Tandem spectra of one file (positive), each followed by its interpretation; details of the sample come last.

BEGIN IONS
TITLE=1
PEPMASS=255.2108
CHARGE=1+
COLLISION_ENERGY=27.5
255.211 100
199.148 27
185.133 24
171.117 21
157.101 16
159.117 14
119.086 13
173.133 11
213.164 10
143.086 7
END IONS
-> Composition C19H27+; not identified further. Estimated probability 0.99.
Peak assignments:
  255.211 precursor
  213.164 C16H21+ (C3H6 lost)
  199.148 C15H19+ (C4H8 lost)
  185.133 C14H17+ (C5H10 lost)
  173.133 C13H17+ (C6H10 lost)
  171.117 C13H15+ (C6H12 lost)
  159.117 C12H15+ (C7H12 lost)
  157.101 C12H13+ (C7H14 lost)
  143.086 C11H11+
  119.086 C9H11+

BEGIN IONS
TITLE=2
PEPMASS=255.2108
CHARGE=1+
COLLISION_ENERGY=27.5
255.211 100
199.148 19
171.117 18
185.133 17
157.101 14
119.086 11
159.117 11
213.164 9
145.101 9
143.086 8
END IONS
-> Composition C19H27+; not identified further. Estimated probability 0.99.
Peak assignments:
  255.211 precursor
  213.164 C16H21+ (C3H6 lost)
  199.148 C15H19+ (C4H8 lost)
  185.133 C14H17+ (C5H10 lost)
  171.117 C13H15+ (C6H12 lost)
  159.117 C12H15+ (C7H12 lost)
  157.101 C12H13+ (C7H14 lost)
  145.101 C11H13+
  143.086 C11H11+
  119.086 C9H11+

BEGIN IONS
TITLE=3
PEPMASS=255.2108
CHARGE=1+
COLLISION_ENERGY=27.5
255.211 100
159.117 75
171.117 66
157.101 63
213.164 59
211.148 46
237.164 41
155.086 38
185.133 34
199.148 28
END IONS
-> Composition C19H27+; not identified further. Estimated probability 0.99.
Peak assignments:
  255.211 precursor
  213.164 C16H21+ (C3H6 lost)
  211.148 C16H19+ (C3H8 lost)
  199.148 C15H19+ (C4H8 lost)
  185.133 C14H17+ (C5H10 lost)
  171.117 C13H15+ (C6H12 lost)
  159.117 C12H15+ (C7H12 lost)
  157.101 C12H13+ (C7H14 lost)
  155.086 C12H11+

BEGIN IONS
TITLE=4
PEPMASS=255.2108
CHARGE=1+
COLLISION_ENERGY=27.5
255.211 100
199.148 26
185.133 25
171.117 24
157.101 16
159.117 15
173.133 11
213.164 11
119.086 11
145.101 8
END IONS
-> Composition C19H27+; not identified further. Estimated probability 0.99.
Peak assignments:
  255.211 precursor
  213.164 C16H21+ (C3H6 lost)
  199.148 C15H19+ (C4H8 lost)
  185.133 C14H17+ (C5H10 lost)
  173.133 C13H17+ (C6H10 lost)
  171.117 C13H15+ (C6H12 lost)
  159.117 C12H15+ (C7H12 lost)
  157.101 C12H13+ (C7H14 lost)
  145.101 C11H13+
  119.086 C9H11+

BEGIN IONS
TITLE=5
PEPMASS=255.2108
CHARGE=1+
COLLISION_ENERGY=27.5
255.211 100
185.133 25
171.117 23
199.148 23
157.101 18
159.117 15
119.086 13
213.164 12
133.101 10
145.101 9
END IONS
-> Composition C19H27+; not identified further. Estimated probability 0.99.
Peak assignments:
  255.211 precursor
  213.164 C16H21+ (C3H6 lost)
  199.148 C15H19+ (C4H8 lost)
  185.133 C14H17+ (C5H10 lost)
  171.117 C13H15+ (C6H12 lost)
  159.117 C12H15+ (C7H12 lost)
  157.101 C12H13+ (C7H14 lost)
  145.101 C11H13+
  133.101 C10H13+
  119.086 C9H11+

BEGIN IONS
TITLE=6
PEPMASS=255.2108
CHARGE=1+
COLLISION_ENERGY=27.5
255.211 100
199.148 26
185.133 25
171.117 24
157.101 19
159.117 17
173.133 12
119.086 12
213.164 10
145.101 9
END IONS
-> Composition C19H27+; not identified further. Estimated probability 0.99.
Peak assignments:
  255.211 precursor
  213.164 C16H21+ (C3H6 lost)
  199.148 C15H19+ (C4H8 lost)
  185.133 C14H17+ (C5H10 lost)
  173.133 C13H17+ (C6H10 lost)
  171.117 C13H15+ (C6H12 lost)
  159.117 C12H15+ (C7H12 lost)
  157.101 C12H13+ (C7H14 lost)
  145.101 C11H13+
  119.086 C9H11+

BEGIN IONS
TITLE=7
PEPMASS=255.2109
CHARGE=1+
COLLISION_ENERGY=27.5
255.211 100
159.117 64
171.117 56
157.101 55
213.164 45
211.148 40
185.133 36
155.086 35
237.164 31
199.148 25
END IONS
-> Composition C19H27+; not identified further. Estimated probability 0.99.
Peak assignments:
  255.211 precursor
  213.164 C16H21+ (C3H6 lost)
  211.148 C16H19+ (C3H8 lost)
  199.148 C15H19+ (C4H8 lost)
  185.133 C14H17+ (C5H10 lost)
  171.117 C13H15+ (C6H12 lost)
  159.117 C12H15+ (C7H12 lost)
  157.101 C12H13+ (C7H14 lost)
  155.086 C12H11+

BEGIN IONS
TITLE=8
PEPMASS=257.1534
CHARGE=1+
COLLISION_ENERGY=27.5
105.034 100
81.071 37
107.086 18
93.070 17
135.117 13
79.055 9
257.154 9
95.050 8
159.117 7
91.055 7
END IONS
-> Composition C17H21O2+; not identified further. Estimated probability 0.99.
Peak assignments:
  257.154 precursor
  159.117 C12H15+ (C5H6O2 lost)
  135.117 C10H15+
  107.086 C8H11+
  105.034 C7H5O+
  95.050 C6H7O+
  93.070 C7H9+
  91.055 C7H7+
  81.071 C6H9+
  79.055 C6H7+

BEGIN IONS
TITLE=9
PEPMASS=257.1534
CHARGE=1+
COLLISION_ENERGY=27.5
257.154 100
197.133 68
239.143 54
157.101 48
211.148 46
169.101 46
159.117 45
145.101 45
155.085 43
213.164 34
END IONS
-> Composition C17H21O2+; not identified further. Estimated probability 1.00.
Peak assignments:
  257.154 precursor
  239.143 C17H19O+ (H2O lost)
  213.164 C16H21+ (CO2 lost)
  211.148 C16H19+ (CH2O2 lost)
  197.133 C15H17+ (C2H4O2 lost)
  169.101 C13H13+ (C4H8O2 lost)
  159.117 C12H15+ (C5H6O2 lost)
  157.101 C12H13+
  155.085 C12H11+
  145.101 C11H13+

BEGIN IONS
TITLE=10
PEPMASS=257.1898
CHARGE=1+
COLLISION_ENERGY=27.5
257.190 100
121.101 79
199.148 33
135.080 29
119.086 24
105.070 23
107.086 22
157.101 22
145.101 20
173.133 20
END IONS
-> Composition C18H25O+; not identified further. Estimated probability 1.00.
Peak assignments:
  257.190 precursor
  199.148 C15H19+ (C3H6O lost)
  173.133 C13H17+ (C5H8O lost)
  157.101 C12H13+
  145.101 C11H13+
  135.080 C9H11O+
  121.101 C9H13+
  119.086 C9H11+
  107.086 C8H11+
  105.070 C8H9+

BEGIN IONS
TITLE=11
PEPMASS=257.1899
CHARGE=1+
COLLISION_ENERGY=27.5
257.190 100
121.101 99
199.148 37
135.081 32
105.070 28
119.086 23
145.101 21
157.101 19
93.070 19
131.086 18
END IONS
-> Composition C18H25O+; not identified further. Likely class: Prenol lipids. Estimated probability 1.00.
Peak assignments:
  257.190 precursor
  199.148 C15H19+ (C3H6O lost)
  157.101 C12H13+
  145.101 C11H13+
  135.081 C9H11O+
  131.086 C10H11+
  121.101 C9H13+
  119.086 C9H11+
  105.070 C8H9+
  93.070 C7H9+

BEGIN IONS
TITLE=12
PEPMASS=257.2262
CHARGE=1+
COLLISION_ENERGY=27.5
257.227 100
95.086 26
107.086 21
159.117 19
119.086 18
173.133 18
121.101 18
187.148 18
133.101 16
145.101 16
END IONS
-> Composition C19H29+; not identified further. Estimated probability 1.00.
Peak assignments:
  257.227 precursor
  187.148 C14H19+ (C5H10 lost)
  173.133 C13H17+ (C6H12 lost)
  159.117 C12H15+ (C7H14 lost)
  145.101 C11H13+
  133.101 C10H13+
  121.101 C9H13+
  119.086 C9H11+
  107.086 C8H11+
  95.086 C7H11+

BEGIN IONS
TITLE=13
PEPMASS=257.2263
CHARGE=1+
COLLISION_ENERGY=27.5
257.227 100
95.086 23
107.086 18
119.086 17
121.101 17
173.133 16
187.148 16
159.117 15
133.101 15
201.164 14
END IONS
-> Composition C19H29+; not identified further. Estimated probability 1.00.
Peak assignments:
  257.227 precursor
  201.164 C15H21+ (C4H8 lost)
  187.148 C14H19+ (C5H10 lost)
  173.133 C13H17+ (C6H12 lost)
  159.117 C12H15+ (C7H14 lost)
  133.101 C10H13+
  121.101 C9H13+
  119.086 C9H11+
  107.086 C8H11+
  95.086 C7H11+

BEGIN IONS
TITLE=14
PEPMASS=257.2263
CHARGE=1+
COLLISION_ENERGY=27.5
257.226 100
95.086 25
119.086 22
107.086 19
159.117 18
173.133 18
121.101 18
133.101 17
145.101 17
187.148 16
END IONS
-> Composition C19H29+; not identified further. Estimated probability 1.00.
Peak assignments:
  257.226 precursor
  187.148 C14H19+ (C5H10 lost)
  173.133 C13H17+ (C6H12 lost)
  159.117 C12H15+ (C7H14 lost)
  145.101 C11H13+
  133.101 C10H13+
  121.101 C9H13+
  119.086 C9H11+
  107.086 C8H11+
  95.086 C7H11+

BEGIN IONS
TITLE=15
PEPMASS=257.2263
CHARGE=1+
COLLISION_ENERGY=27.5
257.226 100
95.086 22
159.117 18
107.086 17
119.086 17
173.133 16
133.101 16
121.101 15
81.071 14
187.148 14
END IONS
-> Composition C19H29+; not identified further. Estimated probability 1.00.
Peak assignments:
  257.226 precursor
  187.148 C14H19+ (C5H10 lost)
  173.133 C13H17+ (C6H12 lost)
  159.117 C12H15+ (C7H14 lost)
  133.101 C10H13+
  121.101 C9H13+
  119.086 C9H11+
  107.086 C8H11+
  95.086 C7H11+
  81.071 C6H9+

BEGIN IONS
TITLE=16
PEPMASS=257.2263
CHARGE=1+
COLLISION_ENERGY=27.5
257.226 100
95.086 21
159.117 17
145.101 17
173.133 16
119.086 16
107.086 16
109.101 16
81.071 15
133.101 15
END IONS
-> Composition C19H29+; not identified further. Estimated probability 1.00.
Peak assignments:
  257.226 precursor
  173.133 C13H17+ (C6H12 lost)
  159.117 C12H15+ (C7H14 lost)
  145.101 C11H13+
  133.101 C10H13+
  119.086 C9H11+
  109.101 C8H13+
  107.086 C8H11+
  95.086 C7H11+
  81.071 C6H9+

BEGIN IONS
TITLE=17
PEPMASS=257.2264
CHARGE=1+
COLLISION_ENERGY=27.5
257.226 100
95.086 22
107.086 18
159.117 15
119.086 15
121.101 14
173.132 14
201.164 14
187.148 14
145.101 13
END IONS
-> Composition C19H29+; not identified further. Estimated probability 1.00.
Peak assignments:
  257.226 precursor
  201.164 C15H21+ (C4H8 lost)
  187.148 C14H19+ (C5H10 lost)
  173.132 C13H17+ (C6H12 lost)
  159.117 C12H15+ (C7H14 lost)
  145.101 C11H13+
  121.101 C9H13+
  119.086 C9H11+
  107.086 C8H11+
  95.086 C7H11+

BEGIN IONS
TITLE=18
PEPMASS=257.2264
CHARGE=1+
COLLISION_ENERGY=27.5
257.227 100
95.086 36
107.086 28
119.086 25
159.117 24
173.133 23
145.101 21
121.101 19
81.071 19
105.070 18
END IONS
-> Composition C19H29+; not identified further. Estimated probability 1.00.
Peak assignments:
  257.227 precursor
  173.133 C13H17+ (C6H12 lost)
  159.117 C12H15+ (C7H14 lost)
  145.101 C11H13+
  121.101 C9H13+
  119.086 C9H11+
  107.086 C8H11+
  105.070 C8H9+
  95.086 C7H11+
  81.071 C6H9+

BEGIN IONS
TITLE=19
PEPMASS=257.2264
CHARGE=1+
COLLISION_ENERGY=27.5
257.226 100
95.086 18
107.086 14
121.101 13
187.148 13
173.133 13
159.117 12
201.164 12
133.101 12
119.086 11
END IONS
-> Composition C19H29+; not identified further. Estimated probability 1.00.
Peak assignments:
  257.226 precursor
  201.164 C15H21+ (C4H8 lost)
  187.148 C14H19+ (C5H10 lost)
  173.133 C13H17+ (C6H12 lost)
  159.117 C12H15+ (C7H14 lost)
  133.101 C10H13+
  121.101 C9H13+
  119.086 C9H11+
  107.086 C8H11+
  95.086 C7H11+

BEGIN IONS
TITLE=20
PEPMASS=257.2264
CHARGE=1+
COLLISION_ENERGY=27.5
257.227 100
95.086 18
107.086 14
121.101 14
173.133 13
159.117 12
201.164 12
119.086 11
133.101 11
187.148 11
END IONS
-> Composition C19H29+; not identified further. Estimated probability 1.00.
Peak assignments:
  257.227 precursor
  201.164 C15H21+ (C4H8 lost)
  187.148 C14H19+ (C5H10 lost)
  173.133 C13H17+ (C6H12 lost)
  159.117 C12H15+ (C7H14 lost)
  133.101 C10H13+
  121.101 C9H13+
  119.086 C9H11+
  107.086 C8H11+
  95.086 C7H11+

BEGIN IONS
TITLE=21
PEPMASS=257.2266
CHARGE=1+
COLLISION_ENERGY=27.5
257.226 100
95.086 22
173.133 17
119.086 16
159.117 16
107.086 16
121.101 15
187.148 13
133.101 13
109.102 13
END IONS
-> Composition C19H29+; not identified further. Estimated probability 1.00.
Peak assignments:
  257.226 precursor
  187.148 C14H19+ (C5H10 lost)
  173.133 C13H17+ (C6H12 lost)
  159.117 C12H15+ (C7H14 lost)
  133.101 C10H13+
  121.101 C9H13+
  119.086 C9H11+
  109.102 C8H13+
  107.086 C8H11+
  95.086 C7H11+

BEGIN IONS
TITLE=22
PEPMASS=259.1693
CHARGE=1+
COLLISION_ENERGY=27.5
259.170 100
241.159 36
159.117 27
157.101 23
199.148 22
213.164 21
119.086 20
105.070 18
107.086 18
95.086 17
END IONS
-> Composition C17H23O2+; not identified further. Estimated probability 1.00.
Peak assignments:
  259.170 precursor
  241.159 C17H21O+ (H2O lost)
  213.164 C16H21+ (CH2O2 lost)
  199.148 C15H19+ (C2H4O2 lost)
  159.117 C12H15+
  157.101 C12H13+
  119.086 C9H11+
  107.086 C8H11+
  105.070 C8H9+
  95.086 C7H11+

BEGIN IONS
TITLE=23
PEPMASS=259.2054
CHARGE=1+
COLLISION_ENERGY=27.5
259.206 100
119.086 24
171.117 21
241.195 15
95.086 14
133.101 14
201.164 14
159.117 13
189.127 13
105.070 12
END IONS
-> Composition C18H27O+; not identified further. Estimated probability 1.00.
Peak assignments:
  259.206 precursor
  241.195 C18H25+ (H2O lost)
  201.164 C15H21+ (C3H6O lost)
  189.127 C13H17O+ (C5H10 lost)
  171.117 C13H15+ (C5H12O lost)
  159.117 C12H15+
  133.101 C10H13+
  119.086 C9H11+
  105.070 C8H9+
  95.086 C7H11+

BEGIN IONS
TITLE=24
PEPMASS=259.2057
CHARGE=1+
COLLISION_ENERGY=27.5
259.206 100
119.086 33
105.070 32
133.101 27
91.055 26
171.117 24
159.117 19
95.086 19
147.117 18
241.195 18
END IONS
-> Composition C18H27O+; not identified further. Estimated probability 1.00.
Peak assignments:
  259.206 precursor
  241.195 C18H25+ (H2O lost)
  171.117 C13H15+ (C5H12O lost)
  159.117 C12H15+
  147.117 C11H15+
  133.101 C10H13+
  119.086 C9H11+
  105.070 C8H9+
  95.086 C7H11+
  91.055 C7H7+

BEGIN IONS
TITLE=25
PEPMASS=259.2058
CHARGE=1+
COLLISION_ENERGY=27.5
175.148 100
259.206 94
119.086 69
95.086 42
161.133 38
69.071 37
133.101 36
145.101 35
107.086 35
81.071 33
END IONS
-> Composition C18H27O+; not identified further. Likely class: Prenol lipids. Estimated probability 1.00.
Peak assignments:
  259.206 precursor
  175.148 C13H19+ (C5H8O lost)
  161.133 C12H17+ (C6H10O lost)
  145.101 C11H13+
  133.101 C10H13+
  119.086 C9H11+
  107.086 C8H11+
  95.086 C7H11+
  81.071 C6H9+
  69.071 C5H9+

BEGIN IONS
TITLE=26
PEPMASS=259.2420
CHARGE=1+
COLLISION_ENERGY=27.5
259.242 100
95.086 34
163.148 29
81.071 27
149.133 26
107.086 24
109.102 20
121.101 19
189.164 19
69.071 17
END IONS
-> Composition C19H31+; not identified further. Estimated probability 1.00.
Peak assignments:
  259.242 precursor
  189.164 C14H21+ (C5H10 lost)
  163.148 C12H19+ (C7H12 lost)
  149.133 C11H17+
  121.101 C9H13+
  109.102 C8H13+
  107.086 C8H11+
  95.086 C7H11+
  81.071 C6H9+
  69.071 C5H9+

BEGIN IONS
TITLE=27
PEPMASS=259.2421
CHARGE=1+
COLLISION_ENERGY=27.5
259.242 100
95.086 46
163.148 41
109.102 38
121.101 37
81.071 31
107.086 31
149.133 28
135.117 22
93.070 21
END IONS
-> Composition C19H31+; not identified further. Estimated probability 1.00.
Peak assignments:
  259.242 precursor
  163.148 C12H19+ (C7H12 lost)
  149.133 C11H17+
  135.117 C10H15+
  121.101 C9H13+
  109.102 C8H13+
  107.086 C8H11+
  95.086 C7H11+
  93.070 C7H9+
  81.071 C6H9+

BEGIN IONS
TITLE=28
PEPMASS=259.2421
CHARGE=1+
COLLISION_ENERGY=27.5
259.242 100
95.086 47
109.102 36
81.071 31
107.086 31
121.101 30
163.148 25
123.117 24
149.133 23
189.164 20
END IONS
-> Composition C19H31+; not identified further. Estimated probability 1.00.
Peak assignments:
  259.242 precursor
  189.164 C14H21+ (C5H10 lost)
  163.148 C12H19+ (C7H12 lost)
  149.133 C11H17+
  123.117 C9H15+
  121.101 C9H13+
  109.102 C8H13+
  107.086 C8H11+
  95.086 C7H11+
  81.071 C6H9+

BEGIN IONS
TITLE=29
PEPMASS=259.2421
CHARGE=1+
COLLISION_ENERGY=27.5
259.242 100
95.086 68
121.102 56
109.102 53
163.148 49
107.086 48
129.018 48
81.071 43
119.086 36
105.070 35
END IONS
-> Composition C19H31+; not identified further. Estimated probability 1.00.
Peak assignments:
  259.242 precursor
  163.148 C12H19+ (C7H12 lost)
  121.102 C9H13+
  119.086 C9H11+
  109.102 C8H13+
  107.086 C8H11+
  105.070 C8H9+
  95.086 C7H11+
  81.071 C6H9+

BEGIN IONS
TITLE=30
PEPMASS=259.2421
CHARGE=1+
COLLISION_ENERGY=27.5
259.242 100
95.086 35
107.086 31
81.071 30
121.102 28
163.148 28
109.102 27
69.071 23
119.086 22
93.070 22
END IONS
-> Composition C19H31+; not identified further. Estimated probability 1.00.
Peak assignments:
  259.242 precursor
  163.148 C12H19+ (C7H12 lost)
  121.102 C9H13+
  119.086 C9H11+
  109.102 C8H13+
  107.086 C8H11+
  95.086 C7H11+
  93.070 C7H9+
  81.071 C6H9+
  69.071 C5H9+

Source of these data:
Source given for the study: Solidago canadensis
Mass spectrometer: Q Exactive
Dataset: Reference metabolome of Solidago canadensis, several tissues, redundant spectra removed
